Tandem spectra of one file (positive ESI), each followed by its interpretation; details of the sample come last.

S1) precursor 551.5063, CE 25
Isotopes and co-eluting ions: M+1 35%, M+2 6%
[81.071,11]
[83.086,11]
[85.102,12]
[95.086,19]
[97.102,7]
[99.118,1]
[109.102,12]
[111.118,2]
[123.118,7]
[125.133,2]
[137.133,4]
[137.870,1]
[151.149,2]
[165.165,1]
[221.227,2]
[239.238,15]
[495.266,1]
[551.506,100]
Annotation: Peaks explained: 239.238 C16H31O+, 109.102 C8H13+, 95.086 C7H11+, 85.102 C6H13+. The ion is C35H67O4+. Class: Glycerolipids. Observed at 12.3 min.

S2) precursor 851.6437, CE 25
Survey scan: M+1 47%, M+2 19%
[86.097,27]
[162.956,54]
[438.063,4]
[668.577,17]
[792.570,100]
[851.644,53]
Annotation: Lipid SM 42:2;O2 (C47H93N2O6P, [M+K]+); chains and positions are not fixed. This ion alone may not settle the call. Observed at 12.4 min.

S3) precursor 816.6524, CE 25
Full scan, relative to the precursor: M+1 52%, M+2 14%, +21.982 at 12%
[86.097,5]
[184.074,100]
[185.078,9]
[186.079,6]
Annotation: Peaks explained: 184.074 C5H15NO4P+, 86.097 C5H12N+. Lipid: PC 38:1 (C46H90NO8P, [M+H]+). Observed at 12.4 min.

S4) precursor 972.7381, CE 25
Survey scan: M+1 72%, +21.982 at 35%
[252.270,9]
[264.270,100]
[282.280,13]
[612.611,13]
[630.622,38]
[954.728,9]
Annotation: C54H102NO13+; most likely C54H101NO13 as [M+H]+. No structure assigned. Class: Sphingolipids. Observed at 12.4 min.

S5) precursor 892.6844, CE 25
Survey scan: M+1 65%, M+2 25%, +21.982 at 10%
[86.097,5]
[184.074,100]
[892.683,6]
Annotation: Fragment formulas: 184.074 C5H15NO4P+, 86.097 C5H12N+. Lipid PC 44:5 (C52H94NO8P, [M+H]+); chains and positions are not fixed. Observed at 12.4 min.

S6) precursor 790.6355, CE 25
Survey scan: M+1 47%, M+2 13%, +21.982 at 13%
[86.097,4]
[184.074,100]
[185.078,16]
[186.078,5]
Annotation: Main product ions: 184.074 C5H15NO4P+, 86.097 C5H12N+. phosphatidylcholine; PC 36:0; C44H88NO8P; [M+H]+. Observed at 12.4 min.

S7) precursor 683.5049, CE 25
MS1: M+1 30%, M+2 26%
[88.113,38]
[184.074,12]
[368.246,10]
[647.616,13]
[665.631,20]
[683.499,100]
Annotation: Unknown. Observed at 12.4 min.

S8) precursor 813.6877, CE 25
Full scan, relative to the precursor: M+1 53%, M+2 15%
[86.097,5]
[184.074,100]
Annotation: Fragments: 184.074 C5H15NO4P+, 86.097 C5H12N+. Lipid SM 42:2;O2 (C47H93N2O6P, [M+H]+); chains and positions are not fixed. Observed at 12.5 min.

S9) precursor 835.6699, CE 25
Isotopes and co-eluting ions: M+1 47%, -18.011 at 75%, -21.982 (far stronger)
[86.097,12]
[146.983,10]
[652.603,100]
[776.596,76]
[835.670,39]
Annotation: Peaks explained: 652.603 C42H79NNaO2+, 146.983 C2H5NaO4P+, 86.097 C5H12N+. Lipid SM 42:2;O2 (C47H93N2O6P, [M+Na]+); chains and positions are not fixed. Observed at 12.5 min.

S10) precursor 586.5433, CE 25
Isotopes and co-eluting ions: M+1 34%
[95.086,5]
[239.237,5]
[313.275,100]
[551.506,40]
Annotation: Fragments: 551.506 C35H67O4+, 95.086 C7H11+. Lipid: DG 16:0_16:0 (C35H68O5, [M+NH4]+). Observed at 12.5 min.

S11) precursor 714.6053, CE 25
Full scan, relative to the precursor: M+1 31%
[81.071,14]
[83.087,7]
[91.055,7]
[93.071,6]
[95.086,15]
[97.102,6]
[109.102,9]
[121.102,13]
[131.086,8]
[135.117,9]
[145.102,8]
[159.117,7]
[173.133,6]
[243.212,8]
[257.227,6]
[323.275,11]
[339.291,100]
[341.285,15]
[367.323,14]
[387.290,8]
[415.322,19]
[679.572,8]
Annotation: Assigned ions: 367.323 C23H43O3+, 95.086 C7H11+, 81.071 C6H9+. Level 3: DG 42:6 | C45H76O5 | [M+NH4]+. Observed at 12.5 min.

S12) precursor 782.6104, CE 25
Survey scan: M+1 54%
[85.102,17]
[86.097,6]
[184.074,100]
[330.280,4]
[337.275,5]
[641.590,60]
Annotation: Fragment formulas: 641.590 C43H77O3+, 184.074 C5H15NO4P+, 86.097 C5H12N+, 85.102 C6H13+. The ion is C45H85NO7P+. Class: Glycerophospholipids. Observed at 12.5 min.

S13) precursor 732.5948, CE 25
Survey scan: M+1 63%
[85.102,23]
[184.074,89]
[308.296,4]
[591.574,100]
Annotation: Main product ions: 591.574 C39H75O3+, 308.296 C20H38NO+, 184.074 C5H15NO4P+, 85.102 C6H13+. The ion is C41H83NO7P+. Observed at 12.5 min.

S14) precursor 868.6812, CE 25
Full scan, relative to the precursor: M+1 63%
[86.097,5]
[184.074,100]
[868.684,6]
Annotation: Fragments: 184.074 C5H15NO4P+, 86.097 C5H12N+. C50H95NO8P+; most likely C50H94NO8P as [M+H]+. No structure assigned. Observed at 12.6 min.

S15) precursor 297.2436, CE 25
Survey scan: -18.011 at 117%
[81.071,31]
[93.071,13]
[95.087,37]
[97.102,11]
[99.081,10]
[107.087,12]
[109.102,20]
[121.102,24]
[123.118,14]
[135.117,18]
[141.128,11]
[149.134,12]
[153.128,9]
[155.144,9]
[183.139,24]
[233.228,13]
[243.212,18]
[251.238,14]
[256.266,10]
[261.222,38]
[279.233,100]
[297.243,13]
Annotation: Fragments: 279.233 C18H31O2+, 95.087 C7H11+, 81.071 C6H9+. The ion is C18H33O3+. Observed at 12.6 min.

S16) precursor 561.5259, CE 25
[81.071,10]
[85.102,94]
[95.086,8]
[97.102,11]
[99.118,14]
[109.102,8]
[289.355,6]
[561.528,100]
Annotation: Main product ions: 99.118 C7H15+, 97.102 C7H13+, 85.102 C6H13+, 81.071 C6H9+. Tentative composition C37H69O3+. Observed at 12.6 min.

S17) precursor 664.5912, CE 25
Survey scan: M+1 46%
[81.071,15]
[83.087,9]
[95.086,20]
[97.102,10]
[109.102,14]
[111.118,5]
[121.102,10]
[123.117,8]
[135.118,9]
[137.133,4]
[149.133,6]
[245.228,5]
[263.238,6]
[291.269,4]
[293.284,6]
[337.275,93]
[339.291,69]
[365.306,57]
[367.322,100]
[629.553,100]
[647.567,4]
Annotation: Fragment formulas: 629.553 C41H73O4+, 95.086 C7H11+, 81.071 C6H9+. Lipid: DG 38:3 (C41H74O5, [M+NH4]+). Sum composition; the individual chains are not resolved. Observed at 12.7 min.

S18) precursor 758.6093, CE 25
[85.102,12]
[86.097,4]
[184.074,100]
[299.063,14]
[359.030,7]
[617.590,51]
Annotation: Fragments: 617.590 C41H77O3+, 184.074 C5H15NO4P+, 85.102 C6H13+. The ion is C43H85NO7P+. Observed at 12.7 min.

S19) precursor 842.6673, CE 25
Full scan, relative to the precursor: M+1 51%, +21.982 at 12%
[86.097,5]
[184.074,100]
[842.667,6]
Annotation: Peaks explained: 184.074 C5H15NO4P+, 86.097 C5H12N+. C48H93NO8P+; most likely C48H92NO8P as [M+H]+. No structure assigned. Observed at 12.7 min.

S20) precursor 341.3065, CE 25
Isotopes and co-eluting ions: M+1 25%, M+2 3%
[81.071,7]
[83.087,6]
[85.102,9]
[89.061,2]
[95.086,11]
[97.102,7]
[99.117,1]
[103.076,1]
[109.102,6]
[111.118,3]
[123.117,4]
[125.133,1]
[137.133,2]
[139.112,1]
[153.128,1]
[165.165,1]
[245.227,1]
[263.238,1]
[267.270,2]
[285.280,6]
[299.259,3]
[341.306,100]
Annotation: Peaks explained: 95.086 C7H11+, 85.102 C6H13+. The ion is C21H41O3+. May be an in-source fragment. Observed at 12.7 min.

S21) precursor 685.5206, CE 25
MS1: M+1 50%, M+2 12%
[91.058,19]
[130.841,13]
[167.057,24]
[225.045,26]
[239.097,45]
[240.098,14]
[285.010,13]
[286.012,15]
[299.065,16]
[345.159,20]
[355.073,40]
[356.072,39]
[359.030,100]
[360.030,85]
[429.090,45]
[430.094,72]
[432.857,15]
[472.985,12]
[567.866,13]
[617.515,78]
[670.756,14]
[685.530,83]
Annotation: No annotation. Observed at 12.7 min.

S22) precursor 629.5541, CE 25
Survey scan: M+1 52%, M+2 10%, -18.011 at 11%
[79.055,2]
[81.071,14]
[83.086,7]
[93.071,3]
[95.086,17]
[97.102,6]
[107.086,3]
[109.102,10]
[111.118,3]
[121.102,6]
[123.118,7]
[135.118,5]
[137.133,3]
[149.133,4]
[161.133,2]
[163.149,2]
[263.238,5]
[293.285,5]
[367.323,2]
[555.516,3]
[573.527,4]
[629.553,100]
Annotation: Fragments: 109.102 C8H13+, 95.086 C7H11+, 81.071 C6H9+. Tentative composition C41H73O4+. Observed at 12.7 min.

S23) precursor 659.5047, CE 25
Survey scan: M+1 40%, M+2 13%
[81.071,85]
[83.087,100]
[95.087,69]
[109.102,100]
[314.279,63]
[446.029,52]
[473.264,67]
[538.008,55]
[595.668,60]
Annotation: Tentative composition C39H72KO5+. Observed at 12.7 min.

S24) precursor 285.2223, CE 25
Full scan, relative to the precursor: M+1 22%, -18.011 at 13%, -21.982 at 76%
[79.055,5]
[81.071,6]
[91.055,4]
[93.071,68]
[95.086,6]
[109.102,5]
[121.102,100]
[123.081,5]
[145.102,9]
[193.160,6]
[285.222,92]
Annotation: Fragments: 145.102 C11H13+, 93.071 C7H9+. The ion is C20H29O+. Observed at 12.7 min.

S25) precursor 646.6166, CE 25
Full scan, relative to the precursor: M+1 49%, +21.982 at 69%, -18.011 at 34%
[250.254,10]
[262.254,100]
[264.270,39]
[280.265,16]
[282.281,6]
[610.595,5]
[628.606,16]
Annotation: Fragment formulas: 628.606 C42H78NO2+, 610.595 C42H76NO+, 282.281 C18H36NO+, 280.265 C18H34NO+, 262.254 C18H32N+. Lipid: Cer 42:3;O2 (C42H79NO3, [M+H]+). Observed at 12.8 min.

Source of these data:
Mass spectrometer: Thermo Q Exactive Plus Orbitrap
Method: positive mode, reversed phase C18
Run type: pooled QC
Run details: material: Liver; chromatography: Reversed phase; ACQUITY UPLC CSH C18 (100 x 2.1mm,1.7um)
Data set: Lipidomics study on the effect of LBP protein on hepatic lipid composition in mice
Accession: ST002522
